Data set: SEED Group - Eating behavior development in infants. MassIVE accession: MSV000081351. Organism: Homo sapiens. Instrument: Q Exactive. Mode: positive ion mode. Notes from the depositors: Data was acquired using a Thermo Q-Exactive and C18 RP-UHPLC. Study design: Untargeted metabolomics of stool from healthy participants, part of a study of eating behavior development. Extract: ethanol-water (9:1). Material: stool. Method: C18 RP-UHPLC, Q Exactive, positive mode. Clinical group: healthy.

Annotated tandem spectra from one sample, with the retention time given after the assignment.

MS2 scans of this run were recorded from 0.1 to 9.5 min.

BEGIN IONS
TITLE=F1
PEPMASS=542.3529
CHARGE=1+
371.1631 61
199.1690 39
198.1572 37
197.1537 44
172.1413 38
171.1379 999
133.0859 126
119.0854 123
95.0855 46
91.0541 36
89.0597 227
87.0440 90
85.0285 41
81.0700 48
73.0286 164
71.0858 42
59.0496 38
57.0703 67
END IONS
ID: C25H52NO11+; most likely C25H48O11 as [M+NH4]+. No structure assigned. (p = 0.96). RT 5.7 min.
Peaks:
- 197.1537: C12H21O2+
- 171.1379: C10H19O2+
- 119.0854: C9H11+
- 95.0855: C7H11+
- 89.0597: C4H9O2+
- 87.0440: C4H7O2+
- 85.0285: C4H5O2+
- 81.0700: C6H9+
- 73.0286: C3H5O2+
- 71.0858: C5H11+
- 57.0703: C4H9+
Chance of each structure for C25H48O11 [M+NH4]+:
- 0.17 CCCCCCCC(=O)OCCOCCOCCOCCOCCOCCOCCOCCC(=O)O
- 0.13 CCCCCCCC(=O)OCCOCCOCCOCCOCCOCCOCCOCC(=O)OC
- 0.07 CCCCC(CC)C(=O)OCCOCCOCCOCCOCCOCCOCCOCCC(=O)O
- 0.63 something else

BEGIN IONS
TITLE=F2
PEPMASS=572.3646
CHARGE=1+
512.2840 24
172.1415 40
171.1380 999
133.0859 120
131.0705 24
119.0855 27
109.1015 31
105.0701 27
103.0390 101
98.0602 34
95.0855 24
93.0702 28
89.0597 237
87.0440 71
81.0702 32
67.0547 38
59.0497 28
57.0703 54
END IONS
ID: C26H54NO12+; most likely C26H50O12 as [M+NH4]+. No structure assigned. (p = 0.99). RT 5.3 min.
Peaks:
- 171.1380: C10H19O2+
- 103.0390: C4H7O3+
- 89.0597: C4H9O2+
- 87.0440: C4H7O2+
- 57.0703: C4H9+
Chance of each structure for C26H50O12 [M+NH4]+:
- 0.46 CCCCCCCC(=O)OCCOCCOCCOCCOCCOCCOCCOCCOCC(=O)O
- 0.10 CCCCC(CC)C(=O)OCCOCCOCCOCCOCCOCCOCCOCCOCC(=O)O
- 0.44 something else

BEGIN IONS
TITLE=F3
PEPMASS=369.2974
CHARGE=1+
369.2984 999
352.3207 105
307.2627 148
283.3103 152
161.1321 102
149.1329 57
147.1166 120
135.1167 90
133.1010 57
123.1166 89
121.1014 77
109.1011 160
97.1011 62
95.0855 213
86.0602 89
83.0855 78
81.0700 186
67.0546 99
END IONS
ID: C22H41O4+; most likely C22H40O4 as [M+H]+. No structure assigned. Class: Fatty Acyls. (p = 0.91). RT 7.7 min.
Peaks:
- 369.2984: C22H41O4+ (precursor)
- 307.2627: C20H35O2+ loss of C2H6O2
- 161.1321: C12H17+
- 149.1329: C11H17+
- 147.1166: C11H15+
- 135.1167: C10H15+
- 123.1166: C9H15+
- 121.1014: C9H13+
- 109.1011: C8H13+
- 97.1011: C7H13+
- 95.0855: C7H11+
- 83.0855: C6H11+
- 81.0700: C6H9+
- 67.0546: C5H7+
Chance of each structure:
- 0.30 2-(2-hydroxyethoxy)ethyl (9Z,12Z)-octadeca-9,12-dienoate, CCCCCC=CCC=CCCCCCCCC(=O)OCCOCCO as [M+H]+
- 0.03 2-(2-hydroxyethoxy)ethyl (Z,12R)-12-hydroxyoctadec-9-enoate, CCCCCCC(O)CC=CCCCCCCCC(=O)OCCOCCO as [M+H-H2O]+
- 0.67 something else

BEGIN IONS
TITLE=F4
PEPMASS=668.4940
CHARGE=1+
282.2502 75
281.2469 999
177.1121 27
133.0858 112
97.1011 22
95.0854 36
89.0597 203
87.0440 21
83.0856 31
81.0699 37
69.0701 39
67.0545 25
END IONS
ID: C34H70NO11+; most likely C34H66O11 as [M+NH4]+. No structure assigned. (p = 0.94). RT 7.4 min.
Peaks:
- 281.2469: C18H33O2+
- 89.0597: C4H9O2+

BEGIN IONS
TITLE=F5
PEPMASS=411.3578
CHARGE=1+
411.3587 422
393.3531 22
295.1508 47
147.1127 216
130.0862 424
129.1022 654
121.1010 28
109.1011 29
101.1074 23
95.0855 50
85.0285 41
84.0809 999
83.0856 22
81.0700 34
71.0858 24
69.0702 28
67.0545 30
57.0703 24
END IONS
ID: C24H47N2O3+; most likely C24H46N2O3 as [M+H]+. No structure assigned. (p = 0.98). RT 6.9 min.
Peaks:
- 411.3587: C24H47N2O3+ (precursor)
- 147.1127: C6H15N2O2+
- 130.0862: C6H12NO2+
- 129.1022: C6H13N2O+
- 95.0855: C7H11+
- 85.0285: C4H5O2+
- 84.0809: C5H10N+

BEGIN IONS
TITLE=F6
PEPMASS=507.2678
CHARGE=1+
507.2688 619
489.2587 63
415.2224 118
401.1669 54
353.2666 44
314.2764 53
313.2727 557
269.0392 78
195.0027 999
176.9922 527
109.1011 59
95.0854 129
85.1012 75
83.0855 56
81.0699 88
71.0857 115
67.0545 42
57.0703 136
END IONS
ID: Lipid LPG 16:0 (C22H45O9P, [M+Na]+); chains and positions are not fixed. (p = 0.90). RT 5.8 min.
Peaks:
- 507.2688: C22H45NaO9P+ (precursor)
- 489.2587: C22H43NaO8P+ loss of H2O
- 415.2224: C19H37NaO6P+ loss of C3H8O3
- 353.2666: C19H38NaO4+
- 313.2727: C19H37O3+
- 195.0027: C3H9NaO6P+
- 176.9922: C3H7NaO5P+
- 109.1011: C8H13+
- 95.0854: C7H11+
- 85.1012: C6H13+
- 83.0855: C6H11+
- 81.0699: C6H9+
- 71.0857: C5H11+
- 67.0545: C5H7+
- 57.0703: C4H9+

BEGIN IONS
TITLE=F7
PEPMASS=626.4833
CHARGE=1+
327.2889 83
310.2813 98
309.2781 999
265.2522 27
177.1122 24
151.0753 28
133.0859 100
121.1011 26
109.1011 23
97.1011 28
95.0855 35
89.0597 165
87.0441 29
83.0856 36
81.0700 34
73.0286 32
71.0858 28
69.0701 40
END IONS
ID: C32H68NO10+; most likely C32H64O10 as [M+NH4]+. No structure assigned. (p = 0.96). RT 6.8 min.
Peaks:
- 327.2889: C20H39O3+
- 309.2781: C20H37O2+
- 89.0597: C4H9O2+
- 69.0701: C5H9+

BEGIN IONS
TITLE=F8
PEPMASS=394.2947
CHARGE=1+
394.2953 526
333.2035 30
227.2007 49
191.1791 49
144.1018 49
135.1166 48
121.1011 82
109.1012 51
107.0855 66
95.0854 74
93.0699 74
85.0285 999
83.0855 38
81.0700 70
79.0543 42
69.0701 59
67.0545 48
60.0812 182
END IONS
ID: Composition C23H40NO4+; not identified further. Class: Fatty Acyls. (p = 1.00). RT 6.3 min.
Peaks:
- 394.2953: C23H40NO4+ (precursor)
- 227.2007: C14H27O2+
- 191.1791: C14H23+
- 144.1018: C7H14NO2+
- 135.1166: C10H15+
- 121.1011: C9H13+
- 109.1012: C8H13+
- 107.0855: C8H11+
- 95.0854: C7H11+
- 93.0699: C7H9+
- 85.0285: C4H5O2+
- 81.0700: C6H9+
- 79.0543: C6H7+
- 69.0701: C5H9+
- 67.0545: C5H7+
- 60.0812: C3H10N+

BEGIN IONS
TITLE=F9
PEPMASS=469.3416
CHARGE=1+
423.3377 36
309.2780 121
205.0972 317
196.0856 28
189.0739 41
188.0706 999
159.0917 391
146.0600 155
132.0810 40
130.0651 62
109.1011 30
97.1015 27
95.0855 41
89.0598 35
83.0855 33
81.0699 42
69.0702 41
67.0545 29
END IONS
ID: C29H45N2O3+; most likely C29H44N2O3 as [M+H]+. No structure assigned. (p = 0.97). RT 7.9 min.
Peaks:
- 309.2780: C20H37O2+
- 205.0972: C11H13N2O2+
- 188.0706: C11H10NO2+
- 159.0917: C10H11N2+
- 146.0600: C9H8NO+
- 132.0810: C9H10N+
- 130.0651: C9H8N+
- 95.0855: C7H11+
- 81.0699: C6H9+
- 69.0702: C5H9+

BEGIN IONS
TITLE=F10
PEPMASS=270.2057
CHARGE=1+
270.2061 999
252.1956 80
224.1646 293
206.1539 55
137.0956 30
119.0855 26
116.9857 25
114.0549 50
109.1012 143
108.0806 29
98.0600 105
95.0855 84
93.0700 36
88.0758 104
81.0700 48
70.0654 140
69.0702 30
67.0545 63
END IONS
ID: Composition C15H28NO3+; not identified further. (p = 1.00). RT 5.3 min.
Peaks:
- 270.2061: C15H28NO3+ (precursor)
- 252.1956: C15H26NO2+ loss of H2O
- 224.1646: C13H22NO2+ loss of C2H6O
- 206.1539: C13H20NO+ loss of C2H8O2
- 137.0956: C9H13O+
- 119.0855: C9H11+
- 114.0549: C5H8NO2+
- 109.1012: C8H13+
- 108.0806: C7H10N+
- 98.0600: C5H8NO+
- 95.0855: C7H11+
- 93.0700: C7H9+
- 88.0758: C4H10NO+
- 81.0700: C6H9+
- 70.0654: C4H8N+
- 69.0702: C5H9+
- 67.0545: C5H7+

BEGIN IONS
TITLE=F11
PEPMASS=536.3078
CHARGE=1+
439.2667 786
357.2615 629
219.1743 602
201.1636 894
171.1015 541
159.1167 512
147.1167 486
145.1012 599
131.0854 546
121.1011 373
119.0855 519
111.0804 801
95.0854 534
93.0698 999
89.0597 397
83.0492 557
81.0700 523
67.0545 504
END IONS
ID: C25H46NO11+; most likely C25H42O11 as [M+NH4]+. No structure assigned. (p = 0.91). RT 5.1 min.
Peaks:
- 219.1743: C15H23O+
- 201.1636: C15H21+
- 171.1015: C9H15O3+
- 159.1167: C12H15+
- 147.1167: C11H15+
- 145.1012: C11H13+
- 131.0854: C10H11+
- 121.1011: C9H13+
- 119.0855: C9H11+
- 111.0804: C7H11O+
- 95.0854: C7H11+
- 93.0698: C7H9+
- 89.0597: C4H9O2+
- 83.0492: C5H7O+
- 81.0700: C6H9+
- 67.0545: C5H7+

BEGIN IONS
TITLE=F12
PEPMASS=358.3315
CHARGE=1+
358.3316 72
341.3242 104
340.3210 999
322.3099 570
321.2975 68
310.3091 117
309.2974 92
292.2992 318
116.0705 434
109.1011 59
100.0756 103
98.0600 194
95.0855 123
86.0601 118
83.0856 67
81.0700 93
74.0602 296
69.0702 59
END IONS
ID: C21H44NO3+; most likely C21H43NO3 as [M+H]+. No structure assigned. (p = 0.96). RT 7.3 min.
Peaks:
- 358.3316: C21H44NO3+ (precursor)
- 340.3210: C21H42NO2+ loss of H2O
- 322.3099: C21H40NO+ loss of 2 H2O
- 310.3091: C20H40NO+ loss of CH4O2
- 292.2992: C20H38N+ loss of CH6O3
- 116.0705: C5H10NO2+
- 109.1011: C8H13+
- 100.0756: C5H10NO+
- 98.0600: C5H8NO+
- 95.0855: C7H11+
- 86.0601: C4H8NO+
- 83.0856: C6H11+
- 81.0700: C6H9+
- 74.0602: C3H8NO+
- 69.0702: C5H9+

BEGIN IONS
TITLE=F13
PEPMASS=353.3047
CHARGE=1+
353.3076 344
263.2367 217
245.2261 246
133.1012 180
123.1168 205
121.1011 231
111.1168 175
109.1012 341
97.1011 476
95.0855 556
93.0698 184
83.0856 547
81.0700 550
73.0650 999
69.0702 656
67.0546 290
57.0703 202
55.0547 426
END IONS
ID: Composition C22H41O3+; not identified further. (p = 1.00). RT 7.0 min.
Peaks:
- 353.3076: C22H41O3+ (precursor)
- 263.2367: C18H31O+ loss of C4H10O2
- 123.1168: C9H15+
- 121.1011: C9H13+
- 111.1168: C8H15+
- 109.1012: C8H13+
- 97.1011: C7H13+
- 95.0855: C7H11+
- 93.0698: C7H9+
- 83.0856: C6H11+
- 81.0700: C6H9+
- 73.0650: C4H9O+
- 69.0702: C5H9+
- 67.0546: C5H7+
- 57.0703: C4H9+
- 55.0547: C4H7+

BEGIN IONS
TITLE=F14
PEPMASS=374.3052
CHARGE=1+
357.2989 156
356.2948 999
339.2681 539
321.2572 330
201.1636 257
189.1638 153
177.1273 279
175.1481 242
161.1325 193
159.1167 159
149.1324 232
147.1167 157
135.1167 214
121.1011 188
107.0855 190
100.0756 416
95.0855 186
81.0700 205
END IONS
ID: Best ion formula, uncertain: C24H40NO2+. (p = 0.70). RT 5.1 min.
Peaks:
- 356.2948: C24H38NO+ loss of H2O
- 339.2681: C24H35O+ loss of H2O + NH3
- 321.2572: C24H33+ loss of 2 H2O + NH3
- 201.1636: C15H21+
- 189.1638: C14H21+
- 177.1273: C12H17O+
- 175.1481: C13H19+
- 161.1325: C12H17+
- 159.1167: C12H15+
- 149.1324: C11H17+
- 147.1167: C11H15+
- 135.1167: C10H15+
- 121.1011: C9H13+
- 107.0855: C8H11+
- 100.0756: C5H10NO+
- 95.0855: C7H11+
- 81.0700: C6H9+
Chance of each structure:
- 0.18 CC(CCC(N)=O)C1CCC2C3CC=C4CC(O)CCC4(C)C3CCC12C as [M+H]+
- 0.05 CC(CCC(N)=O)C1CCC2C3C(O)CC4CC(O)CCC4(C)C3CCC12C as [M+H-H2O]+
- 0.04 CC(CCC(N)=O)C1CCC2C3CC(O)C4CC(O)CCC4(C)C3CCC12C as [M+H-H2O]+ (in silico)
- 0.73 something else

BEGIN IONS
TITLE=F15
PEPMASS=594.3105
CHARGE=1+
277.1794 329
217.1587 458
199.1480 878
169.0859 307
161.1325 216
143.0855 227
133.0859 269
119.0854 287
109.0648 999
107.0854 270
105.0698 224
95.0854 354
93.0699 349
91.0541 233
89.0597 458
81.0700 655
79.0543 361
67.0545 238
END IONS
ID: C27H48NO13+; most likely C27H44O13 as [M+NH4]+. No structure assigned. (p = 0.98). RT 5.1 min.
Peaks:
- 277.1794: C17H25O3+
- 217.1587: C15H21O+
- 199.1480: C15H19+
- 169.0859: C9H13O3+
- 161.1325: C12H17+
- 143.0855: C11H11+
- 119.0854: C9H11+
- 109.0648: C7H9O+
- 107.0854: C8H11+
- 105.0698: C8H9+
- 95.0854: C7H11+
- 93.0699: C7H9+
- 91.0541: C7H7+
- 89.0597: C4H9O2+
- 81.0700: C6H9+
- 79.0543: C6H7+
- 67.0545: C5H7+

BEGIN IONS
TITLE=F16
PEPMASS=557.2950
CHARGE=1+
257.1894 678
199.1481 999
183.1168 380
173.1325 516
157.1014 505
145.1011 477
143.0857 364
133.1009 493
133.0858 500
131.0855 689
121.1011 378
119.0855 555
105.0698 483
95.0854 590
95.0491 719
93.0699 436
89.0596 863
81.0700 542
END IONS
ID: C28H45O11+; most likely C28H44O11 as [M+H]+. No structure assigned. (p = 0.96). RT 5.7 min.
Peaks:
- 257.1894: C18H25O+
- 199.1481: C15H19+
- 183.1168: C14H15+
- 173.1325: C13H17+
- 157.1014: C12H13+
- 145.1011: C11H13+
- 143.0857: C11H11+
- 131.0855: C10H11+
- 121.1011: C9H13+
- 119.0855: C9H11+
- 105.0698: C8H9+
- 95.0854: C7H11+
- 95.0491: C6H7O+
- 93.0699: C7H9+
- 89.0596: C4H9O2+
- 81.0700: C6H9+

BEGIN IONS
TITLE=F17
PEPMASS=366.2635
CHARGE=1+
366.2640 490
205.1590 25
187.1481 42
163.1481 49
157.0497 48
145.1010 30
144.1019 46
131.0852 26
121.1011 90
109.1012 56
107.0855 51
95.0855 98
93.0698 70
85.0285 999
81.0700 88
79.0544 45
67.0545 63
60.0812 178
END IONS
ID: Composition C21H36NO4+; not identified further. (p = 1.00). RT 5.6 min.
Peaks:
- 366.2640: C21H36NO4+ (precursor)
- 187.1481: C14H19+
- 163.1481: C12H19+
- 157.0497: C7H9O4+
- 144.1019: C7H14NO2+
- 121.1011: C9H13+
- 109.1012: C8H13+
- 107.0855: C8H11+
- 95.0855: C7H11+
- 93.0698: C7H9+
- 85.0285: C4H5O2+
- 81.0700: C6H9+
- 79.0544: C6H7+
- 67.0545: C5H7+
- 60.0812: C3H10N+

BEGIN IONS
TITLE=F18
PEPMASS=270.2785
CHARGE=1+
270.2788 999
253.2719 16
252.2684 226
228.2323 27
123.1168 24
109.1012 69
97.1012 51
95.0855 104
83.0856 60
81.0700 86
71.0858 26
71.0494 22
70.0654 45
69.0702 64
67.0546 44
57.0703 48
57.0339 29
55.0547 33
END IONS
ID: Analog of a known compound (CCCCCCCCCCCCCC(=O)CN); mass difference +28.0313, +C2H4. That gives C17H35NO ([M+H]+). Most simply C2H4 more (chain two carbons longer, or two methyls), position undetermined. The formula is firmer than the structure. RT 6.9 min.
Peaks:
- 270.2788: C17H36NO+ (precursor)
- 252.2684: C17H34N+ loss of H2O
- 123.1168: C9H15+
- 109.1012: C8H13+
- 97.1012: C7H13+
- 95.0855: C7H11+
- 83.0856: C6H11+
- 81.0700: C6H9+
- 71.0858: C5H11+
- 71.0494: C4H7O+
- 70.0654: C4H8N+
- 69.0702: C5H9+
- 67.0546: C5H7+
- 57.0703: C4H9+
- 55.0547: C4H7+

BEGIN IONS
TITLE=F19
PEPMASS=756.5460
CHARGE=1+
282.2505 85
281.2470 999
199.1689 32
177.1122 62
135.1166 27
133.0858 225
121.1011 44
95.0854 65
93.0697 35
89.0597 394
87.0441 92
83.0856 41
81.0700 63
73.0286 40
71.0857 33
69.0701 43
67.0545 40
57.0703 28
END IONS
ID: C38H78NO13+; most likely C38H74O13 as [M+NH4]+. No structure assigned. (p = 0.93). RT 7.4 min.
Peaks:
- 281.2470: C18H33O2+
- 177.1122: C8H17O4+
- 121.1011: C9H13+
- 95.0854: C7H11+
- 89.0597: C4H9O2+
- 87.0441: C4H7O2+
- 83.0856: C6H11+
- 81.0700: C6H9+
- 73.0286: C3H5O2+
- 69.0701: C5H9+
- 67.0545: C5H7+
Chance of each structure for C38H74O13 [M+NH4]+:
- 0.10 CCCCCCC=CCCCCCCCC(=O)OCCOCCOCCOCCOCCOCCOCCOCCOCCOCCOCCO (in silico)
- 0.03 CCCCCCC(O)CC=CCCCCCCCC(=O)OCCOCCOCCOCCOCCOCCOCCOCCOCCOCCO (in silico)
- 0.87 something else

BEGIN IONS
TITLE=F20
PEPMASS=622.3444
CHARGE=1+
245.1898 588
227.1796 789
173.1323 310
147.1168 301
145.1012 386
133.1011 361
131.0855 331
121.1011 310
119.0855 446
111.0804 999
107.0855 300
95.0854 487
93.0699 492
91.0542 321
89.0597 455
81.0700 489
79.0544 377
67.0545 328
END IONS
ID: C29H52NO13+; most likely C29H48O13 as [M+NH4]+. No structure assigned. (p = 0.94). RT 5.5 min.
Peaks:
- 245.1898: C17H25O+
- 227.1796: C17H23+
- 173.1323: C13H17+
- 147.1168: C11H15+
- 145.1012: C11H13+
- 131.0855: C10H11+
- 121.1011: C9H13+
- 119.0855: C9H11+
- 111.0804: C7H11O+
- 107.0855: C8H11+
- 95.0854: C7H11+
- 93.0699: C7H9+
- 91.0542: C7H7+
- 89.0597: C4H9O2+
- 81.0700: C6H9+
- 79.0544: C6H7+
- 67.0545: C5H7+

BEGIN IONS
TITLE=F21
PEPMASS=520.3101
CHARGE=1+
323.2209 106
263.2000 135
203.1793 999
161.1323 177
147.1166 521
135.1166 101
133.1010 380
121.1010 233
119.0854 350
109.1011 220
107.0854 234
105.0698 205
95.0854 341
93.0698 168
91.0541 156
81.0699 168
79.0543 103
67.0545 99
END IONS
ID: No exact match. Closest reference: a known compound, CC(=CCC(COC1OC(CO)C(O)C(O)C1O)C(C)C(=O)O)CC1CC(C)C(=O)O1 ([M+NH4]+ 464.2490), shifted by +56.0626 (+C4H8). Formula C25H42O10, [M+NH4]+. The link is tentative. RT 6.2 min.
Peaks:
- 203.1793: C15H23+
- 161.1323: C12H17+
- 147.1166: C11H15+
- 135.1166: C10H15+
- 121.1010: C9H13+
- 119.0854: C9H11+
- 109.1011: C8H13+
- 107.0854: C8H11+
- 105.0698: C8H9+
- 95.0854: C7H11+
- 93.0698: C7H9+
- 91.0541: C7H7+
- 81.0699: C6H9+
- 79.0543: C6H7+
- 67.0545: C5H7+

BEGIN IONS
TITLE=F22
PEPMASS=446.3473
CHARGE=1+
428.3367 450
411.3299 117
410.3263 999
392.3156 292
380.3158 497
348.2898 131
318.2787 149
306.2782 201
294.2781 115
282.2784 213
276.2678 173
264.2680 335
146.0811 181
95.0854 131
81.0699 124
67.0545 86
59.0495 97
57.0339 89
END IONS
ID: C24H48NO6+; most likely C24H47NO6 as [M+H]+. No structure assigned. (p = 0.80). RT 6.6 min.
Peaks:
- 428.3367: C24H46NO5+ loss of H2O
- 410.3263: C24H44NO4+ loss of 2 H2O
- 392.3156: C24H42NO3+ loss of 3 H2O
- 380.3158: C23H42NO3+ loss of CH6O3
- 348.2898: C22H38NO2+ loss of C2H10O4
- 318.2787: C21H36NO+
- 294.2781: C19H36NO+
- 282.2784: C18H36NO+
- 264.2680: C18H34N+
- 146.0811: C6H12NO3+
- 95.0854: C7H11+
- 81.0699: C6H9+
- 67.0545: C5H7+
- 59.0495: C3H7O+
- 57.0339: C3H5O+

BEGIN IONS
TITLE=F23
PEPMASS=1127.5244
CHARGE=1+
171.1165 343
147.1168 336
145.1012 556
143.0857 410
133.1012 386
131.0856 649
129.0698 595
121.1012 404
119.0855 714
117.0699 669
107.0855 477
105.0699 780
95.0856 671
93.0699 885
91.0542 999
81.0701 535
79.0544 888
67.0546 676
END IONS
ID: C55H83O24+ fits the precursor and fragments; [M+H]+ of C55H82O24. Structure not assigned. RT 6.9 min.
Peaks:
- 171.1165: C13H15+
- 147.1168: C11H15+
- 145.1012: C11H13+
- 143.0857: C11H11+
- 131.0856: C10H11+
- 129.0698: C10H9+
- 121.1012: C9H13+
- 119.0855: C9H11+
- 117.0699: C9H9+
- 107.0855: C8H11+
- 105.0699: C8H9+
- 95.0856: C7H11+
- 93.0699: C7H9+
- 91.0542: C7H7+
- 81.0701: C6H9+
- 79.0544: C6H7+
- 67.0546: C5H7+

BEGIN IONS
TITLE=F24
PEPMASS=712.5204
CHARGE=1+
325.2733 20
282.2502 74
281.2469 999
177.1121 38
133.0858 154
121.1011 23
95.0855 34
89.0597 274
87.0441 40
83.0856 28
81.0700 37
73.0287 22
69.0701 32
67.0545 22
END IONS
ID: C36H74NO12+; most likely C36H70O12 as [M+NH4]+. No structure assigned. (p = 0.96). RT 7.4 min.
Peaks:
- 281.2469: C18H33O2+
- 89.0597: C4H9O2+
Chance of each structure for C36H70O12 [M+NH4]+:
- 0.07 CCCCCCC(O)CC=CCCCCCCCC(=O)OCCOCCOCCOCCOCCOCCOCCOCCOCCO (in silico)
- 0.03 CCCCCCC=CCCCCCCCC(=O)OCCOCCOCCOCCOCCOCCOCCOCCOCCOCCO (in silico)
- 0.90 something else

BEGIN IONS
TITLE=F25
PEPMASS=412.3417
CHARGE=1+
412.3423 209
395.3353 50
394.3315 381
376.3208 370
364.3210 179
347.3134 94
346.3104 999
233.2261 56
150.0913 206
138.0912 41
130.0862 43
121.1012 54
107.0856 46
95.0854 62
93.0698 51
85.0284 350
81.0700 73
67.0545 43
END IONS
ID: Composition C24H46NO4+; not identified further. (p = 0.99). RT 7.5 min.
Peaks:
- 412.3423: C24H46NO4+ (precursor)
- 394.3315: C24H44NO3+ loss of H2O
- 376.3208: C24H42NO2+ loss of 2 H2O
- 364.3210: C23H42NO2+ loss of CH4O2
- 346.3104: C23H40NO+ loss of CH6O3
- 233.2261: C17H29+
- 150.0913: C9H12NO+
- 138.0912: C8H12NO+
- 130.0862: C6H12NO2+
- 121.1012: C9H13+
- 107.0856: C8H11+
- 95.0854: C7H11+
- 93.0698: C7H9+
- 85.0284: C4H5O2+
- 81.0700: C6H9+
- 67.0545: C5H7+

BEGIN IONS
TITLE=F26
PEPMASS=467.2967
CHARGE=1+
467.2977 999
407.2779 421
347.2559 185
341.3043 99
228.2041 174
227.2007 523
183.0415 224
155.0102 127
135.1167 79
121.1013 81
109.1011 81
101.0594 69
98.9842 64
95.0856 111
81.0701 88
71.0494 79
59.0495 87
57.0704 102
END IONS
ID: C24H44NaO7+; most likely C24H44O7 as [M+Na]+. No structure assigned. (p = 0.94). RT 7.2 min.
Peaks:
- 467.2977: C24H44NaO7+ (precursor)
- 347.2559: C20H36NaO3+
- 341.3043: C21H41O3+
- 227.2007: C14H27O2+
- 135.1167: C10H15+
- 121.1013: C9H13+
- 109.1011: C8H13+
- 101.0594: C5H9O2+
- 95.0856: C7H11+
- 81.0701: C6H9+
- 71.0494: C4H7O+
- 59.0495: C3H7O+
- 57.0704: C4H9+

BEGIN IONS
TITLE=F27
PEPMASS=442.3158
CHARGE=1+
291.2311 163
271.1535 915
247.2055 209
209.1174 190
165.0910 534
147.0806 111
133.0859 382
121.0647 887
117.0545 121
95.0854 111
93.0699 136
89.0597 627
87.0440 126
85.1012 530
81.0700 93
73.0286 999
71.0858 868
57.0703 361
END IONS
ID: Composition C24H44NO6+; not identified further. (p = 0.90). RT 7.4 min.
Peaks:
- 291.2311: C19H31O2+
- 271.1535: C14H23O5+
- 247.2055: C17H27O+
- 209.1174: C12H17O3+
- 165.0910: C10H13O2+
- 147.0806: C10H11O+
- 121.0647: C8H9O+
- 117.0545: C5H9O3+
- 95.0854: C7H11+
- 93.0699: C7H9+
- 87.0440: C4H7O2+
- 85.1012: C6H13+
- 81.0700: C6H9+
- 73.0286: C3H5O2+
- 71.0858: C5H11+
- 57.0703: C4H9+

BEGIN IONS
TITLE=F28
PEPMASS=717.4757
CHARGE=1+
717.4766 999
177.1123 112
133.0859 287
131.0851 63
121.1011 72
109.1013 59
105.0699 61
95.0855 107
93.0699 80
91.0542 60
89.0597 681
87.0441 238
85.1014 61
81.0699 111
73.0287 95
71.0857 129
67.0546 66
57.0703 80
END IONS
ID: C36H70NaO12+; most likely C36H70O12 as [M+Na]+. No structure assigned. Class: Fatty Acyls. This ion alone may not settle the call. (p = 0.90). RT 7.4 min.
Peaks:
- 717.4766: C36H70NaO12+ (precursor)
- 177.1123: C8H17O4+
- 131.0851: C10H11+
- 121.1011: C9H13+
- 109.1013: C8H13+
- 105.0699: C8H9+
- 95.0855: C7H11+
- 93.0699: C7H9+
- 91.0542: C7H7+
- 89.0597: C4H9O2+
- 87.0441: C4H7O2+
- 85.1014: C6H13+
- 81.0699: C6H9+
- 73.0287: C3H5O2+
- 71.0857: C5H11+
- 67.0546: C5H7+
- 57.0703: C4H9+
